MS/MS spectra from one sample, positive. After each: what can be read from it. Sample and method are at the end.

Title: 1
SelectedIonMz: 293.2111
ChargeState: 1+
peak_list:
  55.0553: 12.8  # C4H7+
  67.0551: 14.8  # C5H7+
  79.0547: 9.4  # C6H7+
  81.0707: 17.1  # C6H9+
  83.0861: 10.6  # C6H11+
  91.0548: 9.4  # C7H7+
  93.0703: 14.0  # C7H9+
  95.0498: 59.9  # C6H7O+
  95.0862: 23.5  # C7H11+
  105.0703: 10.8  # C8H9+
  107.0860: 11.7  # C8H11+
  109.1014: 11.3  # C8H13+
  111.0805: 14.5  # C7H11O+
  119.0861: 13.3  # C9H11+
  149.0964: 11.9  # C10H13O+
  151.1117: 35.1  # C10H15O+
  155.1068: 11.5  # C9H15O2+
  163.1119: 21.0  # C11H15O+
  177.1270: 10.6  # C12H17O+
  223.1329: 26.3  # C13H19O3+
  275.2010: 27.1  # C18H27O2+
  293.2109: 100.0  # C18H29O3+ precursor
Annotation: Ion formula C18H29O3+; adduct and structure open. Confidence 1.00. Observed at 3.7 min.

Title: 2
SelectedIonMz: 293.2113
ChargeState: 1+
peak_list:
  55.0554: 14.9  # C4H7+
  67.0556: 11.7  # C5H7+
  71.0866: 8.0  # C5H11+
  79.0553: 7.1  # C6H7+
  81.0711: 15.7  # C6H9+
  83.0866: 10.4  # C6H11+
  91.0552: 7.4  # C7H7+
  93.0711: 13.2  # C7H9+
  95.0503: 81.3  # C6H7O+
  95.0867: 22.5  # C7H11+
  107.0865: 9.9  # C8H11+
  109.1021: 7.6  # C8H13+
  119.0867: 12.6  # C9H11+
  133.1018: 9.4  # C10H13+
  145.1025: 11.6  # C11H13+
  149.0970: 18.8  # C10H13O+
  151.1127: 34.4  # C10H15O+
  155.1072: 10.5  # C9H15O2+
  163.1125: 22.3  # C11H15O+
  223.1340: 33.6  # C13H19O3+
  275.2023: 27.0  # C18H27O2+
  293.2126: 100.0  # C18H29O3+ precursor
Annotation: Ion formula C18H29O3+; adduct and structure open. Confidence 1.00. Observed at 4.1 min.

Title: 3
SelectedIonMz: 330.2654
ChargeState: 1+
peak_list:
  55.0555: 31.2  # C4H7+
  67.0554: 47.4  # C5H7+
  69.0712: 27.0  # C5H9+
  79.0554: 21.4  # C6H7+
  81.0711: 31.3  # C6H9+
  83.0867: 36.9  # C6H11+
  93.0710: 28.1  # C7H9+
  95.0866: 24.8  # C7H11+
  97.1023: 80.0  # C7H13+
  105.0707: 10.1  # C8H9+
  107.0866: 29.2  # C8H11+
  109.1021: 35.5  # C8H13+
  119.0864: 13.9  # C9H11+
  121.1019: 16.3
  125.0970: 72.4  # C8H13O+
  135.1178: 16.0  # C10H15+
  151.1126: 9.9  # C10H15O+
  171.1028: 16.2  # C9H15O3+
  189.1134: 64.5  # C9H17O4+
  249.2222: 12.4  # C17H29O+
  277.2178: 97.4  # C18H29O2+
  295.2284: 100.0  # C18H31O3+
Annotation: Likely formula C18H32O4 ([M+NH4]+, ion C18H36NO4+). Confidence 0.98. Observed at 4.8 min.

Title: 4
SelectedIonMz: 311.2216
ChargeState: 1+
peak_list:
  67.0550: 17.6  # C5H7+
  71.0863: 12.7  # C5H11+
  81.0706: 13.1  # C6H9+
  85.0291: 13.3  # C4H5O2+
  91.0548: 10.4  # C7H7+
  93.0704: 16.7  # C7H9+
  95.0498: 26.6  # C6H7O+
  95.0862: 55.6  # C7H11+
  99.0809: 11.9  # C6H11O+
  107.0859: 13.6  # C8H11+
  109.1018: 19.7  # C8H13+
  111.0447: 16.4  # C6H7O2+
  119.0858: 17.3  # C9H11+
  121.1013: 9.6
  123.0808: 10.5  # C8H11O+
  133.1014: 14.4  # C10H13+
  137.0958: 17.1  # C9H13O+
  151.1119: 12.0  # C10H15O+
  155.1068: 38.7  # C9H15O2+
  223.1331: 12.1  # C13H19O3+
  275.2011: 20.5  # C18H27O2+
  293.2113: 100.0  # C18H29O3+
Annotation: Ion formula C18H31O4+; adduct and structure open. Confidence 1.00. Observed at 3.7 min.

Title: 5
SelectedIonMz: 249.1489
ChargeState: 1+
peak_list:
  69.0708: 4.2  # C5H9+
  81.0707: 3.7
  95.0864: 11.6  # C7H11+
  105.0706: 3.2
  113.0238: 13.3  # C5H5O3+
  119.0859: 4.5  # C9H11+
  121.1020: 20.8
  123.0810: 6.0  # C8H11O+
  133.1020: 3.4
  137.0601: 4.5  # C8H9O2+
  137.1333: 3.2
  147.0804: 3.9
  151.0757: 5.0  # C9H11O2+
  161.0594: 9.1  # C10H9O2+
  175.0756: 12.4  # C11H11O2+
  179.0707: 68.1  # C10H11O3+
  189.1281: 12.3  # C13H17O+
  193.0863: 4.4  # C11H13O3+
  203.1443: 4.5  # C14H19O+
  213.1279: 4.8  # C15H17O+
  231.1384: 100.0  # C15H19O2+
  249.1488: 84.2  # C15H21O3+ precursor
Annotation: Likely formula C15H20O3 ([M+H]+, ion C15H21O3+). Confidence 0.77. Observed at 3.9 min.

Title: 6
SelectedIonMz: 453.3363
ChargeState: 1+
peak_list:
  81.0705: 35.1  # C6H9+
  95.0861: 63.0  # C7H11+
  107.0859: 52.1  # C8H11+
  109.1016: 43.9  # C8H13+
  119.0858: 53.5  # C9H11+
  121.1015: 45.9
  133.1014: 43.1  # C10H13+
  135.1168: 29.2  # C10H15+
  145.1013: 45.8  # C11H13+
  147.1169: 30.7  # C11H15+
  159.1170: 44.8  # C12H15+
  173.1326: 29.7  # C13H17+
  175.1481: 36.9  # C13H19+
  187.1481: 51.1  # C14H19+
  189.1639: 40.9  # C14H21+
  201.1639: 43.8  # C15H21+
  205.1588: 71.2  # C14H21O+
  215.1794: 25.6  # C16H23+
  219.1742: 32.1  # C15H23O+
  407.3316: 53.3  # C29H43O+
  435.3289: 31.2  # C30H43O2+
  453.3401: 100.0  # C30H45O3+ precursor
Annotation: Ion formula C30H45O3+; adduct and structure open. Likely class: Prenol lipids. Confidence 1.00. Observed at 3.7 min.

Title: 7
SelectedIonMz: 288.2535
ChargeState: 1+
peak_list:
  57.0707: 5.3
  70.0660: 16.5  # C4H8N+
  71.0865: 3.9  # C5H11+
  85.1019: 2.7  # C6H13+
  88.0763: 100.0  # C4H10NO+
  95.0862: 2.2  # C7H11+
  106.0867: 24.2  # C4H12NO2+
  227.2004: 46.8  # C14H27O2+
  288.2540: 42.2  # C16H34NO3+ precursor
Annotation: Neutral formula C16H33NO3 ([M+H]+); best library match Lauryl diethanolamide, SMILES CCCCCCCCCCCC(=O)N(CCO)CCO. The spectrum does not place double bonds or branches. (Lipids and lipid-like molecules / Fatty Acyls). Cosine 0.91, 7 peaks. Observed at 3.6 min.

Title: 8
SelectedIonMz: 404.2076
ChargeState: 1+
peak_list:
  57.0346: 2.5
  61.0293: 2.0
  69.0345: 15.0  # C4H5O+
  81.0344: 2.3
  83.0500: 5.3  # C5H7O+
  85.0293: 4.1  # C4H5O2+
  93.0707: 12.3  # C7H9+
  105.0705: 100.0  # C8H9+
  111.0447: 4.0  # C6H7O2+
  119.0496: 2.4
  121.0653: 45.4  # C8H9O+
  129.0551: 5.5  # C6H9O3+
  147.0656: 5.7  # C6H11O4+
  267.1234: 5.0  # C14H19O5+
  387.1807: 9.3  # C22H27O6+
Annotation: Likely formula C22H26O6 ([M+NH4]+, ion C22H30NO6+). Confidence 0.98. Observed at 3.5 min.
Structure candidates for C22H26O6 [M+NH4]+, most likely first: Cc1ccc(C2OC3COC(c4ccc(C)cc4)OC3C(C(O)CO)O2)cc1: 47% | Cc1ccc(C2OCC(C(O)C(O)C3COC(c4ccc(C)cc4)O3)O2)cc1: 9% | Cc1ccccc1C1OC2COC(c3ccccc3C)OC2C(C(O)CO)O1: 4% | Cc1ccc(C2OCC(C3OC(c4ccc(C)cc4)OC3C(O)CO)O2)cc1: 3% | none of these: 37%

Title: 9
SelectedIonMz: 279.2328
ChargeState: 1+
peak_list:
  55.0553: 18.6  # C4H7+
  57.0709: 15.4  # C4H9+
  67.0554: 81.0  # C5H7+
  69.0710: 45.0  # C5H9+
  79.0553: 20.4  # C6H7+
  81.0709: 93.4  # C6H9+
  83.0867: 25.2  # C6H11+
  93.0708: 23.1  # C7H9+
  95.0864: 88.1  # C7H11+
  97.1020: 14.5  # C7H13+
  107.0862: 28.5  # C8H11+
  109.1021: 53.0  # C8H13+
  113.0967: 19.9  # C7H13O+
  121.1018: 24.1
  123.1175: 19.8  # C9H15+
  133.1020: 8.4  # C10H13+
  135.1172: 30.7  # C10H15+
  137.1331: 14.7  # C10H17+
  149.0238: 7.6
  153.1279: 8.2  # C10H17O+
  261.2219: 29.9  # C18H29O+
  279.2328: 100.0  # C18H31O2+ precursor
Annotation: Ion formula C18H31O2+; adduct and structure open. Likely class: Fatty Acyls. Confidence 1.00. Observed at 4.0 min.

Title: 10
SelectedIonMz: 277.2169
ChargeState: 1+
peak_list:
  55.0552: 15.2  # C4H7+
  67.0552: 27.3  # C5H7+
  69.0708: 19.2  # C5H9+
  79.0551: 47.3  # C6H7+
  81.0707: 37.6  # C6H9+
  83.0864: 15.0  # C6H11+
  91.0550: 22.5  # C7H7+
  93.0706: 90.3  # C7H9+
  95.0863: 26.1  # C7H11+
  105.0703: 22.9  # C8H9+
  107.0861: 48.4  # C8H11+
  109.1016: 12.3  # C8H13+
  119.0862: 21.7  # C9H11+
  121.1015: 33.4
  133.1014: 16.1  # C10H13+
  135.1171: 25.5  # C10H15+
  147.1171: 18.2  # C11H15+
  149.0237: 16.6
  149.1329: 26.2  # C11H17+
  159.1170: 11.4  # C12H15+
  161.1329: 17.8  # C12H17+
  277.2163: 100.0  # C18H29O2+ precursor
Annotation: Ion formula C18H29O2+; adduct and structure open. Confidence 1.00. Observed at 3.6 min.

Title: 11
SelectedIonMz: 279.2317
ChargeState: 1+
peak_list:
  55.0551: 12.5  # C4H7+
  57.0707: 16.1  # C4H9+
  67.0551: 84.0  # C5H7+
  69.0707: 27.9  # C5H9+
  79.0548: 15.7  # C6H7+
  81.0705: 97.4  # C6H9+
  83.0860: 17.4  # C6H11+
  85.1018: 32.5  # C6H13+
  93.0704: 20.5  # C7H9+
  95.0860: 100.0  # C7H11+
  97.1020: 6.3  # C7H13+
  105.0703: 7.4  # C8H9+
  107.0862: 22.3  # C8H11+
  109.1014: 34.3  # C8H13+
  113.0964: 28.4  # C7H13O+
  121.1013: 18.3
  123.1171: 16.3  # C9H15+
  133.1013: 16.0  # C10H13+
  135.1168: 23.4  # C10H15+
  149.0232: 17.3
  261.2214: 13.5  # C18H29O+
  279.2314: 84.8  # C18H31O2+ precursor
Annotation: Ion formula C18H31O2+; adduct and structure open. Likely class: Fatty Acyls. Confidence 1.00. Observed at 3.6 min.

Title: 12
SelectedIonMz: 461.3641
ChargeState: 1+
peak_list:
  55.0555: 17.7  # C4H7+
  57.0709: 11.0  # C4H9+
  69.0711: 46.2  # C5H9+
  71.0867: 9.5  # C5H11+
  81.0709: 21.9  # C6H9+
  83.0866: 25.9  # C6H11+
  91.9734: 6.8
  95.0866: 32.3  # C7H11+
  97.1022: 17.6  # C7H13+
  107.0864: 19.5  # C8H11+
  109.1022: 12.1  # C8H13+
  111.1177: 8.0  # C8H15+
  123.1174: 8.3  # C9H15+
  137.0607: 37.9  # C8H9O2+
  151.0763: 11.8  # C9H11O2+
  167.0708: 10.1  # C9H11O3+
  177.0919: 39.9  # C11H13O2+
  179.0713: 61.9  # C10H11O3+
  401.3423: 11.7  # C27H45O2+
  425.3427: 28.7  # C29H45O2+
  443.3542: 100.0  # C29H47O3+
  461.3659: 50.5  # C29H49O4+ precursor
Annotation: Ion formula C29H49O4+; adduct and structure open. Likely class: Prenol lipids. Confidence 1.00. Observed at 4.8 min.

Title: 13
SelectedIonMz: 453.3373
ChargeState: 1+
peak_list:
  81.0714: 11.5  # C6H9+
  95.0870: 21.0  # C7H11+
  105.0715: 9.2  # C8H9+
  107.0870: 19.2  # C8H11+
  109.1027: 17.2  # C8H13+
  119.0870: 15.9  # C9H11+
  121.1024: 14.3
  133.1026: 13.4  # C10H13+
  135.1183: 11.1  # C10H15+
  145.1028: 12.4  # C11H13+
  147.1181: 11.2  # C11H15+
  149.1340: 9.5  # C11H17+
  159.1188: 12.6
  175.1500: 19.7  # C13H19+
  187.1500: 11.7  # C14H19+
  189.1658: 11.4  # C14H21+
  201.1658: 17.0  # C15H21+
  215.1810: 11.5  # C16H23+
  217.1608: 11.5  # C15H21O+
  407.3350: 16.3  # C29H43O+
  435.3294: 22.0  # C30H43O2+
  453.3416: 100.0  # C30H45O3+ precursor
Annotation: Ion formula C30H45O3+; adduct and structure open. Likely class: Prenol lipids. Confidence 1.00. Observed at 4.5 min.

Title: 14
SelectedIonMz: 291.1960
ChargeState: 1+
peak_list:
  57.0712: 42.3  # C4H9+
  67.0554: 14.2  # C5H7+
  79.0555: 14.8  # C6H7+
  81.0712: 19.2  # C6H9+
  85.0660: 51.6  # C5H9O+
  91.0554: 12.3  # C7H7+
  93.0712: 14.2  # C7H9+
  95.0502: 16.8  # C6H7O+
  95.0865: 12.8  # C7H11+
  105.0709: 12.0  # C8H9+
  107.0502: 11.5  # C7H7O+
  107.0858: 14.0  # C8H11+
  109.1021: 13.5  # C8H13+
  119.0864: 18.4  # C9H11+
  131.0865: 12.8  # C10H11+
  137.0973: 14.4  # C9H13O+
  145.1021: 13.3  # C11H13+
  179.1078: 12.3  # C11H15O2+
  207.1394: 17.5  # C13H19O2+
  245.1911: 20.7  # C17H25O+
  273.1868: 44.1  # C18H25O2+
  291.1971: 100.0  # C18H27O3+ precursor
Annotation: Ion formula C18H27O3+; adduct and structure open. Confidence 0.99. Observed at 4.0 min.

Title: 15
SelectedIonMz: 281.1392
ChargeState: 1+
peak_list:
  57.0347: 9.6  # C3H5O+
  61.0296: 9.8  # C2H5O2+
  69.0347: 47.4  # C4H5O+
  81.0345: 5.1  # C5H5O+
  83.0501: 13.8  # C5H7O+
  85.0294: 13.0  # C4H5O2+
  91.0399: 6.0  # C3H7O3+
  105.0707: 4.3  # C8H9+
  107.0864: 60.6  # C8H11+
  111.0447: 9.4  # C6H7O2+
  119.0861: 7.9  # C9H11+
  129.0553: 8.6  # C6H9O3+
  135.0811: 100.0  # C9H11O+
  147.0655: 8.4  # C6H11O4+
Annotation: Ion formula C15H21O5+; adduct and structure open. Confidence 1.00. Observed at 3.9 min.
Structure candidates for C15H22O6 [M+H-H2O]+, most likely first: Cc1ccc(C2OC(CO)C(O)C(C(O)CO)O2)cc1C: 27% | Cc1ccc(C2OCC(O)C(C(O)C(O)CO)O2)cc1C: 9% | Cc1ccc(C2OCC(O)C(C(O)C(O)CO)O2)c(C)c1: 7% | none of these: 57%

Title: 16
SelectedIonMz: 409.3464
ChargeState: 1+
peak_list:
  81.0711: 23.4  # C6H9+
  93.0712: 18.5  # C7H9+
  95.0867: 63.3  # C7H11+
  105.0709: 18.6  # C8H9+
  107.0866: 82.7  # C8H11+
  109.1023: 43.9  # C8H13+
  119.0864: 20.8  # C9H11+
  121.1021: 42.2
  133.1021: 28.3  # C10H13+
  135.1177: 22.6  # C10H15+
  145.1024: 19.3  # C11H13+
  147.1178: 21.7  # C11H15+
  149.1336: 29.4  # C11H17+
  163.1490: 15.6  # C12H19+
  175.1496: 29.0  # C13H19+
  177.1649: 51.9  # C13H21+
  187.1496: 25.0  # C14H19+
  189.1649: 18.2  # C14H21+
  203.1806: 36.8  # C15H23+
  205.1601: 79.6  # C14H21O+
  313.2535: 22.4  # C22H33O+
  409.3506: 100.0  # C29H45O+ precursor
Annotation: Ion formula C29H45O+; adduct and structure open. Likely class: Prenol lipids. Confidence 0.99. Observed at 4.8 min.

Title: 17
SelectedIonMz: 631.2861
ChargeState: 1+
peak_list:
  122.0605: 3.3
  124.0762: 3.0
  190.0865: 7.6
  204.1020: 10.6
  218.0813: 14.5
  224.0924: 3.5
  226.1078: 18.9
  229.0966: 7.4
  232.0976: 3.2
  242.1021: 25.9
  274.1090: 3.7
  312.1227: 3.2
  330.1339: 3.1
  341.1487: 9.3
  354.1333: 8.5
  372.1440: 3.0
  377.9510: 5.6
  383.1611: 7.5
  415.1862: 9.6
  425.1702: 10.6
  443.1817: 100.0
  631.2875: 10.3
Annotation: No confident match or formula. Observed at 3.6 min.

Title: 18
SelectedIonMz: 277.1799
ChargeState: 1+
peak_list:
  57.0709: 21.9  # C4H9+
  67.0552: 3.9
  71.0864: 4.6  # C5H11+
  79.0551: 4.2  # C6H7+
  81.0707: 5.3  # C6H9+
  93.0706: 8.1  # C7H9+
  95.0862: 4.1  # C7H11+
  107.0860: 4.2  # C8H11+
  121.1016: 4.1
  135.1169: 4.3  # C10H15+
  177.1276: 2.1
  179.1069: 22.2  # C11H15O2+
  179.1425: 4.1
  219.1391: 3.7
  235.1695: 100.0  # C15H23O2+
  277.1802: 84.5  # C17H25O3+ precursor
Annotation: Ion formula C17H25O3+; adduct and structure open. Confidence 1.00. Observed at 4.7 min.

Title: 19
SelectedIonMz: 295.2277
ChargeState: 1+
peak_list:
  55.0554: 10.0  # C4H7+
  67.0553: 24.3  # C5H7+
  69.0711: 15.4  # C5H9+
  79.0554: 11.8  # C6H7+
  81.0344: 11.9  # C5H5O+
  81.0710: 25.9  # C6H9+
  83.0868: 10.8  # C6H11+
  85.1022: 19.2  # C6H13+
  91.0552: 8.5  # C7H7+
  93.0709: 19.0  # C7H9+
  95.0501: 14.1  # C6H7O+
  95.0864: 17.0  # C7H11+
  105.0704: 10.0  # C8H9+
  107.0864: 11.8  # C8H11+
  113.0970: 12.3  # C7H13O+
  121.1019: 8.4
  133.0655: 49.2  # C9H9O+
  147.1172: 7.8  # C11H15+
  151.1126: 10.0  # C10H15O+
  165.1284: 26.3  # C11H17O+
  277.2173: 60.9  # C18H29O2+
  295.2281: 100.0  # C18H31O3+ precursor
Annotation: Tentative composition C18H31O3+. Confidence 0.80. Observed at 3.9 min.

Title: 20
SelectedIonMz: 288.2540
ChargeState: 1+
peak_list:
  57.0710: 5.1  # C4H9+
  70.0662: 14.0  # C4H8N+
  71.0866: 3.3  # C5H11+
  85.1022: 2.5  # C6H13+
  88.0766: 58.9  # C4H10NO+
  95.0863: 2.6  # C7H11+
  106.0870: 100.0  # C4H12NO2+
  227.2011: 21.7  # C14H27O2+
  270.2437: 3.9  # C16H32NO2+
  288.2540: 22.2  # C16H34NO3+ precursor
Annotation: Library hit: Lauryl diethanolamide; C16H33NO3; [M+H]+; CCCCCCCCCCCC(=O)N(CCO)CCO. Branching and double-bond position are not determined by this spectrum. Class: Lipids and lipid-like molecules > Fatty Acyls. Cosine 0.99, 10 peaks. Observed at 4.0 min.

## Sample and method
Sample origin: Tabernaemontana coffeoides
MS platform: Q Exactive
Sample metadata: material: leaves; extract: ethyl acetate (100%); method: Q Exactive, reverse phase C18, ESI positive
Data set: sdiv ecometabolomics toydataset
